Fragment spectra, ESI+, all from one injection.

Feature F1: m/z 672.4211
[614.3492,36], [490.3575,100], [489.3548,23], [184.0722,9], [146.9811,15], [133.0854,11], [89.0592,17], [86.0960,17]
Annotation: Likely formula C33H64NO9P ([M+Na]+, ion C33H64NNaO9P+). Class: Glycerophospholipids. Elutes at 16.7 min.
Peak assignments: 146.9811 C2H5NaO4P+ | 86.0960 C5H12N+

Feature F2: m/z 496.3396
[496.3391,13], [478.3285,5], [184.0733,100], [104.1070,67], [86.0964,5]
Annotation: [M+H]+ of LPC 16:0, C24H50NO7P (rule-based lipid annotation). The spectrum gives chain length, not branching or attachment site. Elutes at 16.7 min.
Peak assignments: 496.3391 precursor | 478.3285 C24H49NO6P+ | 184.0733 C5H15NO4P+ | 104.1070 C5H14NO+ | 86.0964 C5H12N+

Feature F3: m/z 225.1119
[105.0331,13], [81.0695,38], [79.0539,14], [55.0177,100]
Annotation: Ion formula C12H17O4+; adduct and structure open. Elutes at 16.7 min.
Peak assignments: 105.0331 C7H5O+ | 81.0695 C6H9+ | 79.0539 C6H7+ | 55.0177 C3H3O+

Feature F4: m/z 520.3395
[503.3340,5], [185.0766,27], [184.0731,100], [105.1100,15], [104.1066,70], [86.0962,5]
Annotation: [M+H]+ of LPC 18:2, C26H50NO7P (rule-based lipid annotation). The chain is known only by its carbons and double bonds. Elutes at 16.7 min.
Peak assignments: 184.0731 C5H15NO4P+ | 104.1066 C5H14NO+ | 86.0962 C5H12N+

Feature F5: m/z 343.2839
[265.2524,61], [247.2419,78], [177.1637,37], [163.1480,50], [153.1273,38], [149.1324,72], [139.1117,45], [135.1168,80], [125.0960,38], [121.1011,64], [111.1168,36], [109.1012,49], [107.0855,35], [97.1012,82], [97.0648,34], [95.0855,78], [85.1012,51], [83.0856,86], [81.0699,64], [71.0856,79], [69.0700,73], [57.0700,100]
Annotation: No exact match. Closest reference: Methyl 12-hydroxyoctadecanoate, CCCCCCC(O)CCCCCCCCCCC(=O)OC ([M+H]+ 315.2894), shifted by +27.9949 (+CO). Likely C20H38O4, observed as [M+H]+. Elutes at 16.7 min.
Peak assignments: 265.2524 C18H33O+ | 247.2419 C18H31+ | 177.1637 C13H21+ | 163.1480 C12H19+ | 153.1273 C10H17O+ | 149.1324 C11H17+ | 139.1117 C9H15O+ | 135.1168 C10H15+ | 125.0960 C8H13O+ | 121.1011 C9H13+ | 111.1168 C8H15+ | 109.1012 C8H13+ | 107.0855 C8H11+ | 97.1012 C7H13+ | 97.0648 C6H9O+ | 95.0855 C7H11+ | 85.1012 C6H13+ | 83.0856 C6H11+ | 81.0699 C6H9+ | 71.0856 C5H11+ | 69.0700 C5H9+ | 57.0700 C4H9+

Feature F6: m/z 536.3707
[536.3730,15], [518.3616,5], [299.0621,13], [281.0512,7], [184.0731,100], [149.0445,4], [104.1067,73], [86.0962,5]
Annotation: [M+H]+ of LPC 19:1, C27H54NO7P (rule-based lipid annotation). Elutes at 16.7 min.
Peak assignments: 536.3730 precursor | 184.0731 C5H15NO4P+ | 104.1067 C5H14NO+ | 86.0962 C5H12N+

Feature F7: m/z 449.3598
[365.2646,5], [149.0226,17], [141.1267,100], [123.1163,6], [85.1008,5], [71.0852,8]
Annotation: Likely formula C26H50O4 ([M+Na]+, ion C26H50NaO4+). Class: Fatty Acyls. This ion alone may not settle the call. Elutes at 16.7 min.
Peak assignments: 365.2646 C20H38NaO4+ | 141.1267 C9H17O+ | 123.1163 C9H15+ | 85.1008 C6H13+ | 71.0852 C5H11+

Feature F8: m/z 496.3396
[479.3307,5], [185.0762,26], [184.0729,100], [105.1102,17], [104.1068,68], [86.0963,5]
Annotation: LPC 16:0, C24H50NO7P, [M+H]+; lysophosphatidylcholine by its class-specific fragments. The spectrum gives chain length, not branching or attachment site. Elutes at 16.7 min.
Peak assignments: 184.0729 C5H15NO4P+ | 104.1068 C5H14NO+ | 86.0963 C5H12N+

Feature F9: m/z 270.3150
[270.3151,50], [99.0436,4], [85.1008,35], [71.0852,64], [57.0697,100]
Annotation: Ion formula C18H40N+; adduct and structure open. Class: Organonitrogen compounds. Possibly formed in the source. Elutes at 16.7 min.
Peak assignments: 270.3151 precursor | 85.1008 C6H13+ | 71.0852 C5H11+ | 57.0697 C4H9+

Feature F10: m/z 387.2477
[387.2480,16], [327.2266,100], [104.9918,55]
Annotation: Unknown. Elutes at 16.7 min.

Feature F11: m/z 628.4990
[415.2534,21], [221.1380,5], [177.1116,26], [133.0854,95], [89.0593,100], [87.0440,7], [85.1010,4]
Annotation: Level 3: related to the [M+NH4]+ ion of Polidocanol, CCCCCCCCCCCCOCCOCCOCCOCCOCCOCCOCCOCCOCCO, with +C2H4 (+28.0313 Da). Formula C32H66O10, [M+NH4]+. The scaffold is a hypothesis. Elutes at 16.7 min.
Peak assignments: 415.2534 C18H39O10+ | 221.1380 C10H21O5+ | 177.1116 C8H17O4+ | 133.0854 C6H13O3+ | 89.0593 C4H9O2+ | 87.0440 C4H7O2+ | 85.1010 C6H13+

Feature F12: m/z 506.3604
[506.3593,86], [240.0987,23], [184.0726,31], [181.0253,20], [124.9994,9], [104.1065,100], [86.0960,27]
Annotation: [M+H]+ of LPC O-18:2, C26H52NO6P. Elutes at 16.7 min.
Peak assignments: 506.3593 precursor | 240.0987 C8H19NO5P+ | 184.0726 C5H15NO4P+ | 181.0253 C5H10O5P+ | 124.9994 C2H6O4P+ | 104.1065 C5H14NO+ | 86.0960 C5H12N+

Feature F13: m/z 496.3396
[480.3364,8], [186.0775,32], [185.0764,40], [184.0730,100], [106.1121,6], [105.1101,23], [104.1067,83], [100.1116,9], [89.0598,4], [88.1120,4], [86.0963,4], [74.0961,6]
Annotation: Fragments are those of a lysophosphatidylcholine. Mass fits LPC 16:0, C24H50NO7P, as [M+H]+. The spectrum gives chain length, not branching or attachment site. Elutes at 16.8 min.
Peak assignments: 184.0730 C5H15NO4P+ | 104.1067 C5H14NO+ | 100.1116 C6H14N+ | 88.1120 C5H14N+ | 86.0963 C5H12N+ | 74.0961 C4H12N+

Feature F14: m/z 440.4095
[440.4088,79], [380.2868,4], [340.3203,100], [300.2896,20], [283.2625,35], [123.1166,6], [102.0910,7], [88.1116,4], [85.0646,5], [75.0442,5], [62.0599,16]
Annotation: Likely formula C27H53NO3 ([M+H]+, ion C27H54NO3+). Class: Fatty Acyls. Elutes at 16.8 min.
Possible structures for C27H53NO3 [M+H]+ (probability): CCCCCCCCCCCCCCCC(=O)OCCN1C(C)(C)CC(O)CC1(C)C (in silico) 0.20 | none of these 0.80
Peak assignments: 440.4088 precursor | 340.3203 C21H42NO2+ | 300.2896 C18H38NO2+ | 283.2625 C18H35O2+ | 123.1166 C9H15+ | 102.0910 C5H12NO+ | 88.1116 C5H14N+ | 85.0646 C5H9O+ | 75.0442 C3H7O2+ | 62.0599 C2H8NO+

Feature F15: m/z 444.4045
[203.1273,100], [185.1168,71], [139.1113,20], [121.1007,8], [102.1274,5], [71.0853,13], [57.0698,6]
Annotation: Likely formula C26H50O4 ([M+NH4]+, ion C26H54NO4+). Class: Fatty Acyls. Elutes at 16.8 min.
Possible structures for C26H50O4 [M+NH4]+ (probability): bis (2ethylhexyl) sebacate, CCCCC(CC)COC(=O)CCCCCCCCC(=O)OCC(CC)CCCC 0.22 | Dioctyl sebacate, CCCCCCCCOC(=O)CCCCCCCCC(=O)OCCCCCCCC 0.08 | none of these 0.70
Peak assignments: 203.1273 C10H19O4+ | 185.1168 C10H17O3+ | 139.1113 C9H15O+ | 121.1007 C9H13+ | 71.0853 C5H11+ | 57.0698 C4H9+

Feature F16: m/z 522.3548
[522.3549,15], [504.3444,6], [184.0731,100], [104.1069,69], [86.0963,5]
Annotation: [M+H]+ of LPC 18:1, C26H52NO7P (rule-based lipid annotation). Elutes at 16.8 min.
Peak assignments: 522.3549 precursor | 504.3444 C26H51NO6P+ | 184.0731 C5H15NO4P+ | 104.1069 C5H14NO+ | 86.0963 C5H12N+

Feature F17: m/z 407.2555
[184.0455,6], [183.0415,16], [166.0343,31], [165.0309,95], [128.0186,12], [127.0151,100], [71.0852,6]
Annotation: Ion formula C20H40O6P+; adduct and structure open. This ion alone may not settle the call. Elutes at 16.8 min.
Peak assignments: 183.0415 C5H12O5P+ | 165.0309 C5H10O4P+ | 127.0151 C2H8O4P+ | 71.0852 C5H11+

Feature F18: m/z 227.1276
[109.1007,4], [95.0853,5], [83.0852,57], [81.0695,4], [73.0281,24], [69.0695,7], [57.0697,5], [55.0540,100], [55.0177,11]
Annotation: Likely formula C12H18O4 ([M+H]+, ion C12H19O4+). Elutes at 16.8 min.
Possible structures for C12H18O4 [M+H]+ (probability): 1,6-Bis(acryloyloxy)hexane, C=CC(=O)OCCCCCCOC(=O)C=C 0.48 | (3-methyl-5-prop-2-enoyloxypentyl) prop-2-enoate, C=CC(=O)OCCC(C)CCOC(=O)C=C 0.07 | 2-prop-2-enoyloxyhexyl prop-2-enoate, C=CC(=O)OCC(CCCC)OC(=O)C=C 0.04 | 5-prop-2-enoyloxyhexyl prop-2-enoate, C=CC(=O)OCCCCC(C)OC(=O)C=C 0.04 | none of these 0.37
Peak assignments: 109.1007 C8H13+ | 95.0853 C7H11+ | 83.0852 C6H11+ | 81.0695 C6H9+ | 73.0281 C3H5O2+ | 69.0695 C5H9+ | 57.0697 C4H9+ | 55.0540 C4H7+ | 55.0177 C3H3O+

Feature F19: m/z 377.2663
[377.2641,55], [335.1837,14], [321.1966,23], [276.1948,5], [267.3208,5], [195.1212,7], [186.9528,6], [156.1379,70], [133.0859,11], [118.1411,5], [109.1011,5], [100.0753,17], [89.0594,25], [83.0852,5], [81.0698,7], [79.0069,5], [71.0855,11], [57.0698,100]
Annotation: Ion formula C21H38NaO4+; adduct and structure open. This ion alone may not settle the call. Elutes at 16.8 min.
Peak assignments: 377.2641 precursor | 109.1011 C8H13+ | 83.0852 C6H11+ | 81.0698 C6H9+ | 71.0855 C5H11+ | 57.0698 C4H9+

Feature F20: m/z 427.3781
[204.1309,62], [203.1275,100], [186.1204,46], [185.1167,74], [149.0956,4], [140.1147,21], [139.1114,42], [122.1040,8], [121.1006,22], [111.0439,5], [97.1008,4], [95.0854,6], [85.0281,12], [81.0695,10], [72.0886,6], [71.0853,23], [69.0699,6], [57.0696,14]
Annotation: Likely formula C26H50O4 ([M+H]+, ion C26H51O4+). Class: Fatty Acyls. Elutes at 16.8 min.
Possible structures for C26H50O4 [M+H]+ (probability): bis (2ethylhexyl) sebacate, CCCCC(CC)COC(=O)CCCCCCCCC(=O)OCC(CC)CCCC 0.10 | Dioctyl sebacate, CCCCCCCCOC(=O)CCCCCCCCC(=O)OCCCCCCCC 0.10 | bis(6-methylheptyl) decanedioate, CC(C)CCCCCOC(=O)CCCCCCCCC(=O)OCCCCCC(C)C 0.03 | none of these 0.77
Peak assignments: 203.1275 C10H19O4+ | 185.1167 C10H17O3+ | 149.0956 C10H13O+ | 139.1114 C9H15O+ | 121.1006 C9H13+ | 111.0439 C6H7O2+ | 97.1008 C7H13+ | 95.0854 C7H11+ | 85.0281 C4H5O2+ | 81.0695 C6H9+ | 71.0853 C5H11+ | 69.0699 C5H9+ | 57.0696 C4H9+

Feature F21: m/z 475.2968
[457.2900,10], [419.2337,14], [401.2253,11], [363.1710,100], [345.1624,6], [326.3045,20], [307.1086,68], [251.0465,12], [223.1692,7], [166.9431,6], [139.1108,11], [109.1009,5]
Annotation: Likely formula C28H43O4P ([M+H]+, ion C28H44O4P+). Class: Organic phosphoric acids and derivatives. Elutes at 16.9 min.
Possible structures for C28H43O4P [M+H]+ (probability): bis(2,4-ditert-butylphenyl) hydrogen phosphate, CC(C)(C)c1ccc(OP(=O)(O)Oc2ccc(C(C)(C)C)cc2C(C)(C)C)c(C(C)(C)C)c1 0.34 | none of these 0.66
Peak assignments: 419.2337 C24H36O4P+ | 363.1710 C20H28O4P+ | 307.1086 C16H20O4P+ | 251.0465 C12H12O4P+ | 139.1108 C9H15O+ | 109.1009 C8H13+

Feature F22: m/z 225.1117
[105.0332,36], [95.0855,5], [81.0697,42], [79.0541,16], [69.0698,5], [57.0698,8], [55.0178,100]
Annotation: Likely formula C12H16O4 ([M+H]+, ion C12H17O4+). Elutes at 16.9 min.
Possible structures for C12H16O4 [M+H]+ (probability): (2-prop-2-enoyloxycyclohexyl) prop-2-enoate, C=CC(=O)OC1CCCCC1OC(=O)C=C 0.08 | (4-prop-2-enoyloxycyclohexyl) prop-2-enoate, C=CC(=O)OC1CCC(OC(=O)C=C)CC1 0.08 | (3-prop-2-enoyloxycyclohexyl) prop-2-enoate, C=CC(=O)OC1CCCC(OC(=O)C=C)C1 0.03 | none of these 0.81
Peak assignments: 105.0332 C7H5O+ | 95.0855 C7H11+ | 81.0697 C6H9+ | 79.0541 C6H7+ | 69.0698 C5H9+ | 57.0698 C4H9+ | 55.0178 C3H3O+

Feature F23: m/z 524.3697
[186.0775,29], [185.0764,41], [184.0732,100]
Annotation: Ion formula C26H55NO7P+; adduct and structure open. Class: Glycerophospholipids. This ion alone may not settle the call. Elutes at 16.9 min.
Peak assignments: 184.0732 C5H15NO4P+

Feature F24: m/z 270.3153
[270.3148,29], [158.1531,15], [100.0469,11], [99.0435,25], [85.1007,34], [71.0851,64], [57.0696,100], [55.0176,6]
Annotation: Ion formula C18H40N+; adduct and structure open. Class: Organonitrogen compounds. Elutes at 16.9 min.
Peak assignments: 270.3148 precursor | 85.1007 C6H13+ | 71.0851 C5H11+ | 57.0696 C4H9+

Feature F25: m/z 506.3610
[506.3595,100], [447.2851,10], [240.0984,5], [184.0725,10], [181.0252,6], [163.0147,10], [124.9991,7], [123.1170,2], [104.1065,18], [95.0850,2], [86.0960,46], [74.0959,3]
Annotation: Ion formula C26H53NO6P+; adduct and structure open. Class: Glycerophospholipids. Elutes at 16.9 min.
Peak assignments: 506.3595 precursor | 447.2851 C23H44O6P+ | 240.0984 C8H19NO5P+ | 184.0725 C5H15NO4P+ | 181.0252 C5H10O5P+ | 163.0147 C5H8O4P+ | 124.9991 C2H6O4P+ | 123.1170 C9H15+ | 104.1065 C5H14NO+ | 95.0850 C7H11+ | 86.0960 C5H12N+ | 74.0959 C4H12N+

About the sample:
Sample origin: Homo sapiens
MS platform: Orbitrap Eclipse
Study design: Lipidomics of NIST SRM 1950 reference plasma was used to test a capillary LC/nanoelectrospray method on an Orbitrap Tribrid instrument. MS/MS acquisition in the Orbitrap analyzer was compared with acquisition in the quadrupole linear ion trap (QLT), each in triplicate.
Material: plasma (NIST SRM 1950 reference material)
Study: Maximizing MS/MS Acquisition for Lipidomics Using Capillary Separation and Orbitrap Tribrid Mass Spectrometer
